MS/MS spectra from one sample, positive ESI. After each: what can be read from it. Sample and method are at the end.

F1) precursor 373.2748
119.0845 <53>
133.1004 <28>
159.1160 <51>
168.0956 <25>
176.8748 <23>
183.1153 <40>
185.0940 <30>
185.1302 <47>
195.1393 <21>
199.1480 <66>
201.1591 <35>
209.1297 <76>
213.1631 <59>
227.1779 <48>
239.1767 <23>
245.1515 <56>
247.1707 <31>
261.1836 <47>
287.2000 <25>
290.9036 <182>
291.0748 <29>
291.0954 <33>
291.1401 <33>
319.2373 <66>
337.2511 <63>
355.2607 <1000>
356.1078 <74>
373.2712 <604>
Ion formula C24H37O3+; adduct and structure open. Likely class: Steroids and steroid derivatives. Retention 0.5 min.
Peaks: 373.2712 = C24H37O3+ (precursor); 355.2607 = C24H35O2+ loss of H2O; 337.2511 = C24H33O+ loss of 2 H2O; 261.1836 = C17H25O2+; 245.1515 = C16H21O2+; 227.1779 = C17H23+; 213.1631 = C16H21+; 199.1480 = C15H19+; 159.1160 = C12H15+; 119.0845 = C9H11+

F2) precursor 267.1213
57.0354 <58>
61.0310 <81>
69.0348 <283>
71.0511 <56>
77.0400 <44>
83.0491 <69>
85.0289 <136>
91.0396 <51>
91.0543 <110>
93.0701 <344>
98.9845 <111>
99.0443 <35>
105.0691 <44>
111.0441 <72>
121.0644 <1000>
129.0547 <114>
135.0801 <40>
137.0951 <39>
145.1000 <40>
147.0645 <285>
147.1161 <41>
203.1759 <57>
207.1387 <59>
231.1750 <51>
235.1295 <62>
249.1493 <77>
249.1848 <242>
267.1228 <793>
Ion formula C14H19O5+; adduct and structure open. Retention 0.5 min.
Peaks: 267.1228 = C14H19O5+ (precursor); 147.1161 = C11H15+; 147.0645 = C6H11O4+; 145.1000 = C11H13+; 129.0547 = C6H9O3+; 121.0644 = C8H9O+; 111.0441 = C6H7O2+; 105.0691 = C8H9+; 93.0701 = C7H9+; 91.0543 = C7H7+; 91.0396 = C3H7O3+; 85.0289 = C4H5O2+; 83.0491 = C5H7O+
Structure candidates for C14H20O6 [M+H-H2O]+, most likely first: Cc1ccc(C2OC(CO)C(O)C(C(O)CO)O2)cc1 6%; Cc1ccc(C2OCC(O)C(C(O)C(O)CO)O2)cc1 6%; not listed 88%

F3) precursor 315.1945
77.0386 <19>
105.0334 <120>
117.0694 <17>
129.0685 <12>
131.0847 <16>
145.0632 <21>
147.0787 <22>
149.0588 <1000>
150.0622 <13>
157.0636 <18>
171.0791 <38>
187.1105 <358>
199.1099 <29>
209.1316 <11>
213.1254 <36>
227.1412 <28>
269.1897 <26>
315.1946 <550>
Ion formula C20H27O3+; adduct and structure open. Likely class: Prenol lipids. Retention 0.6 min.
Peaks: 315.1946 = C20H27O3+ (precursor); 187.1105 = C13H15O+; 149.0588 = C9H9O2+; 105.0334 = C7H5O+

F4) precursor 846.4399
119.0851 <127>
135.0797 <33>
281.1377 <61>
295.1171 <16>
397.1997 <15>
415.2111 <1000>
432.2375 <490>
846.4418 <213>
Unassigned. Retention 0.7 min.

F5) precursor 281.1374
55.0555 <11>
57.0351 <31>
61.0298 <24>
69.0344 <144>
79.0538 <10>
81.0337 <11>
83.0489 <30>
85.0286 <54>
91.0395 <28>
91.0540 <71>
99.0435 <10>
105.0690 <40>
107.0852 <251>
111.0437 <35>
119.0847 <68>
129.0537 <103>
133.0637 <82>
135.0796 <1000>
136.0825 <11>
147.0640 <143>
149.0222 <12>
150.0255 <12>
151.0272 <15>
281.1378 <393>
Ion formula C15H21O5+; adduct and structure open. Retention 0.7 min.
Peaks: 281.1378 = C15H21O5+ (precursor); 147.0640 = C6H11O4+; 135.0796 = C9H11O+; 133.0637 = C9H9O+; 129.0537 = C6H9O3+; 119.0847 = C9H11+; 107.0852 = C8H11+; 91.0540 = C7H7+; 85.0286 = C4H5O2+; 69.0344 = C4H5O+

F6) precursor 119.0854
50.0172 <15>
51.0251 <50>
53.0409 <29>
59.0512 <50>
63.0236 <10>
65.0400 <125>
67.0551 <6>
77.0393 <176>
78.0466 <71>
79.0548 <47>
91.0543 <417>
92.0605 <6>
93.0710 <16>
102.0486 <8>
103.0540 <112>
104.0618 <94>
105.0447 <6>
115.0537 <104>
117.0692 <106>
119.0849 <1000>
Ion formula C9H11+; adduct and structure open. Likely class: Benzene and substituted derivatives. Retention 0.7 min.
Peaks: 119.0849 = C9H11+ (precursor); 104.0618 = C8H8+•; 103.0540 = C8H7+ loss of CH4; 91.0543 = C7H7+ loss of C2H4; 79.0548 = C6H7+ loss of C3H4; 78.0466 = C6H6+•; 77.0393 = C6H5+ loss of C3H6

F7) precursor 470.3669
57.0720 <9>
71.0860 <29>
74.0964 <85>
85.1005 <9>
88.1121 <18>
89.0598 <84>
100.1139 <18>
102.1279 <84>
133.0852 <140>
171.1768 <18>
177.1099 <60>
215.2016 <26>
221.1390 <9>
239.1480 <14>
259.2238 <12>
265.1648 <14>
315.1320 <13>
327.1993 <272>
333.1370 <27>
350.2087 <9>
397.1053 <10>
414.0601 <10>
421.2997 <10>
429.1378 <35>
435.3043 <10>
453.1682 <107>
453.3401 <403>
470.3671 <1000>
Ion formula C23H52NO8+; adduct and structure open. Likely class: Organooxygen compounds. Retention 0.9 min.
Peaks: 470.3671 = C23H52NO8+ (precursor); 453.3401 = C23H49O8+ loss of NH3; 327.1993 = C14H31O8+; 215.2016 = C13H27O2+; 133.0852 = C6H13O3+; 89.0598 = C4H9O2+; 71.0860 = C5H11+

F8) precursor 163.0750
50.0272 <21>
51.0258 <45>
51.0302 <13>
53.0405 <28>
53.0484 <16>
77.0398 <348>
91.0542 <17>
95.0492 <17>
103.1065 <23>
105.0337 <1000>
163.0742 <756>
Ion formula C10H11O2+; adduct and structure open. May be an in-source fragment. Retention 1.0 min.
Peaks: 163.0742 = C10H11O2+ (precursor); 105.0337 = C7H5O+ loss of C3H6O

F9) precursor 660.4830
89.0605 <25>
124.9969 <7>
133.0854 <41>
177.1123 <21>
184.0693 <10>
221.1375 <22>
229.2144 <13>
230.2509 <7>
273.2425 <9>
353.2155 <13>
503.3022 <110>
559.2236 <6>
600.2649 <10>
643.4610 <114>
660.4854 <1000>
Ion C32H70NO12+, likely [M+NH4]+ of C32H66O12; structure open. Likely class: Organooxygen compounds. Retention 1.0 min.
Peaks: 660.4854 = C32H70NO12+ (precursor); 643.4610 = C32H67O12+ loss of NH3; 503.3022 = C22H47O12+; 353.2155 = C16H33O8+; 273.2425 = C16H33O3+; 229.2144 = C14H29O2+; 221.1375 = C10H21O5+; 177.1123 = C8H17O4+; 133.0854 = C6H13O3+; 89.0605 = C4H9O2+
Structure candidates for C32H66O12 [M+NH4]+, most likely first: CCCCCCCCCCOCCOCCOCCOCCOCCOCCOCCOCCOCCOCCOCCO 44%; not listed 56%

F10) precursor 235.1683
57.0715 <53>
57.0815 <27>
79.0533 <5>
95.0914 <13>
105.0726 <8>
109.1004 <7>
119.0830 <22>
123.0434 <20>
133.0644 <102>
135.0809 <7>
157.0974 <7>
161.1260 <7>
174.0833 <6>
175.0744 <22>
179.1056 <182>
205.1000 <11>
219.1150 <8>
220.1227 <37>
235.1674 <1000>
Ion C15H23O2+, likely [M+H]+ of C15H22O2; structure open. Retention 1.1 min.
Peaks: 235.1674 = C15H23O2+ (precursor); 179.1056 = C11H15O2+ loss of C4H8; 135.0809 = C9H11O+; 133.0644 = C9H9O+; 123.0434 = C7H7O2+
Structure candidates for C15H22O2 [M+H]+, most likely first: CCc1ccc(C(=O)OC(CC)C(C)C)cc1 29%; Petasol, C=C(C)C1CC2(C)C(=CC1=O)CCC(O)C2C 4%; 3,5-Di-tert-butylsalicylaldehyde, CC(C)(C)c1cc(C=O)c(O)c(C(C)(C)C)c1 4%; not listed 63%

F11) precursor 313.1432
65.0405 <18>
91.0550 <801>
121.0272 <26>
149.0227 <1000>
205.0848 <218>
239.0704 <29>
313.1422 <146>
Ion formula C19H21O4+; adduct and structure open. Likely class: Benzene and substituted derivatives. Retention 1.1 min.
Peaks: 313.1422 = C19H21O4+ (precursor); 205.0848 = C12H13O3+; 149.0227 = C8H5O3+; 91.0550 = C7H7+

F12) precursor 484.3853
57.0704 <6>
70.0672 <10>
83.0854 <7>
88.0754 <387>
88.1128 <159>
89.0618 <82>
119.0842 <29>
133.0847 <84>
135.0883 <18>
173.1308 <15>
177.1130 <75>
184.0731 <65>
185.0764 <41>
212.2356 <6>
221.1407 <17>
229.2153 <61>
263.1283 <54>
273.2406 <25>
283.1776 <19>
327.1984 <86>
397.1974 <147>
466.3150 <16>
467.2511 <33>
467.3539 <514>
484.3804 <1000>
Ion formula C24H54NO8+; adduct and structure open. Likely class: Organooxygen compounds. Retention 1.2 min.
Peaks: 484.3804 = C24H54NO8+ (precursor); 467.3539 = C24H51O8+ loss of NH3; 327.1984 = C14H31O8+; 229.2153 = C14H29O2+; 184.0731 = C9H12O4+•; 177.1130 = C8H17O4+; 133.0847 = C6H13O3+; 119.0842 = C9H11+

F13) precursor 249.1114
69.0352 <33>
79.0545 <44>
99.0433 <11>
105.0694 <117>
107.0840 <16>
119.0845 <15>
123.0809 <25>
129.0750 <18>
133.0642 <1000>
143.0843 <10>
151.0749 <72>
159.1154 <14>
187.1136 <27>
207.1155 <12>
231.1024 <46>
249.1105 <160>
Ion formula C14H17O4+; adduct and structure open. Retention 1.2 min.
Peaks: 249.1105 = C14H17O4+ (precursor); 231.1024 = C14H15O3+ loss of H2O; 151.0749 = C9H11O2+ loss of C5H6O2; 133.0642 = C9H9O+; 105.0694 = C8H9+; 79.0545 = C6H7+

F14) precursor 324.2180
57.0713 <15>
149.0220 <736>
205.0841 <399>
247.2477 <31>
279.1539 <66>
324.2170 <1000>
Ion formula C18H30NO4+; adduct and structure open. Likely class: Benzene and substituted derivatives. Retention 1.2 min.
Peaks: 324.2170 = C18H30NO4+ (precursor); 149.0220 = C8H5O3+

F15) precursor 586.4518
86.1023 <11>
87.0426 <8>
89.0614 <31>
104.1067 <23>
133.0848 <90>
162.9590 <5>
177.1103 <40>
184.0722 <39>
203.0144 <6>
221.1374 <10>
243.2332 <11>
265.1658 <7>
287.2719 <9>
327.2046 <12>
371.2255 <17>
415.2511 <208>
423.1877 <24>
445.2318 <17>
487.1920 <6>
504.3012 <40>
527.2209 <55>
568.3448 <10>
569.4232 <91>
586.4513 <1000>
Ion C29H64NO10+, likely [M+NH4]+ of C29H60O10; structure open. Likely class: Organooxygen compounds. Retention 1.3 min.
Peaks: 586.4513 = C29H64NO10+ (precursor); 569.4232 = C29H61O10+ loss of NH3; 415.2511 = C18H39O10+; 371.2255 = C16H35O9+; 287.2719 = C21H35+; 221.1374 = C10H21O5+; 184.0722 = C9H12O4+•; 133.0848 = C6H13O3+
Structure candidates for C29H60O10 [M+NH4]+, most likely first: CCCCCCCCCCCOCCOCCOCCOCCOCCOCCOCCOCCOCCO 24%; CCCCCCCCCC(C)OCCOCCOCCOCCOCCOCCOCCOCCOCCO (in silico) 5%; not listed 71%

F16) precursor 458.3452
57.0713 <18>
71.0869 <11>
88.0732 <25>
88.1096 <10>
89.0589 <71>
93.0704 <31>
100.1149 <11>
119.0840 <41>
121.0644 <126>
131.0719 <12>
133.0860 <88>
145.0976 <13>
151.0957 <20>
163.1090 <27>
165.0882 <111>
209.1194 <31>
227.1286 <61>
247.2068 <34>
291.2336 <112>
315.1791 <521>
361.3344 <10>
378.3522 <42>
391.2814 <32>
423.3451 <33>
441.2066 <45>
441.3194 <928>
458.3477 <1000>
Ion C25H48NO6+, likely [M+NH4]+ of C25H44O6; structure open. Likely class: Benzene and substituted derivatives. Retention 1.6 min.
Peaks: 458.3477 = C25H48NO6+ (precursor); 441.3194 = C25H45O6+ loss of NH3; 315.1791 = C16H27O6+; 227.1286 = C12H19O4+; 121.0644 = C8H9O+; 119.0840 = C9H11+
Structure candidates for C25H44O6 [M+NH4]+, most likely first: CCCCCCC(C)(C)c1ccc(OCCOCCOCCOCCOCCO)cc1 50%; CCCCCCCCCc1ccc(OCCOCCOCCOCCOCCO)cc1 6%; CCC(C)CCC(CC)c1ccc(OCCOCCOCCOCCOCCO)cc1 4%; CCCCCC(C)(CC)c1ccc(OCCOCCOCCOCCOCCO)cc1 4%; not listed 36%

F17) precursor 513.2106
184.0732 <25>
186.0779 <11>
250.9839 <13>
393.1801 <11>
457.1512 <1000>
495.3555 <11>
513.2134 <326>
No confident match or formula. Retention 1.9 min.

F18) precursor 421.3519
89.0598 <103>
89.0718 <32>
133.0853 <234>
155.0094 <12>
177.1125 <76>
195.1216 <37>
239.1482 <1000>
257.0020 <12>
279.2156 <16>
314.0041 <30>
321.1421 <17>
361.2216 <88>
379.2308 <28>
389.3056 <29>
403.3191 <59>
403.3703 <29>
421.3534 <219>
Ion C23H49O6+, likely [M+H]+ of C23H48O6; structure open. Likely class: Organooxygen compounds. Retention 2.1 min.
Peaks: 421.3534 = C23H49O6+ (precursor); 239.1482 = C10H23O6+
Structure candidates for C23H48O6 [M+H]+, most likely first: 2-[2-[2-[2-(2-tridecoxyethoxy)ethoxy]ethoxy]ethoxy]ethanol, CCCCCCCCCCCCCOCCOCCOCCOCCOCCO 8%; CCCCCCCCCCCC(C)OCCOCCOCCOCCOCCO (in silico) 4%; not listed 88%

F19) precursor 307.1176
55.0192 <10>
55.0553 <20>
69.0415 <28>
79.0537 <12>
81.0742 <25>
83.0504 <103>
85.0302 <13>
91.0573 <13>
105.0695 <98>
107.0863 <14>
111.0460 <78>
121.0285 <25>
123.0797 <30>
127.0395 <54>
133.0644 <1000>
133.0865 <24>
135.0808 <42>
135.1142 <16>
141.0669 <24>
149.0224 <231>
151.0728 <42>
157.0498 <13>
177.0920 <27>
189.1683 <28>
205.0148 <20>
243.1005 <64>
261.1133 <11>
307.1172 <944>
Ion formula C16H19O6+; adduct and structure open. Retention 2.2 min.
Peaks: 307.1172 = C16H19O6+ (precursor); 243.1005 = C15H15O3+ loss of CH2O2 + H2O; 149.0224 = C8H5O3+; 135.0808 = C9H11O+; 133.0644 = C9H9O+; 127.0395 = C6H7O3+; 105.0695 = C8H9+

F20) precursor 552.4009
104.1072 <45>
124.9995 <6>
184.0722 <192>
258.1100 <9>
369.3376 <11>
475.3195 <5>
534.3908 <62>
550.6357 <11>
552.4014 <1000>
Fragments are those of a lysophosphatidylcholine. Mass fits LPC 20:0, C28H58NO7P, as [M+H]+. Branching and the place of the chain on the backbone are not determined. Retention 2.7 min.
Peaks: 552.4014 = C28H59NO7P+ (precursor); 534.3908 = C28H57NO6P+ loss of H2O; 184.0722 = C5H15NO4P+; 104.1072 = C5H14NO+

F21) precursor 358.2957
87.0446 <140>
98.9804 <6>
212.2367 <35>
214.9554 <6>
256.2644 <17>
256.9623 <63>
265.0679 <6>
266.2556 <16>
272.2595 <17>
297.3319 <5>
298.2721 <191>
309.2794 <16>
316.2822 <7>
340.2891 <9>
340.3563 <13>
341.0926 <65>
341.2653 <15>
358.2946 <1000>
Ion formula C20H40NO4+; adduct and structure open. Retention 2.9 min.
Peaks: 358.2946 = C20H40NO4+ (precursor); 341.2653 = C20H37O4+ loss of NH3; 298.2721 = C18H36NO2+ loss of C2H4O2; 272.2595 = C16H34NO2+ loss of C4H6O2; 256.2644 = C16H34NO+; 212.2367 = C14H30N+; 87.0446 = C4H7O2+

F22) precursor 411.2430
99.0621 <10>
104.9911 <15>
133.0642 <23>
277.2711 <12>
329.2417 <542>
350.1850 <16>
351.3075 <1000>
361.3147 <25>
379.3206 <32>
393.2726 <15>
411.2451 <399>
No annotation. Retention 3.2 min.

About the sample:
Source: Ovis aries
Run details: treatment: gestational BPA; dose: medium; material: plasma
Dataset: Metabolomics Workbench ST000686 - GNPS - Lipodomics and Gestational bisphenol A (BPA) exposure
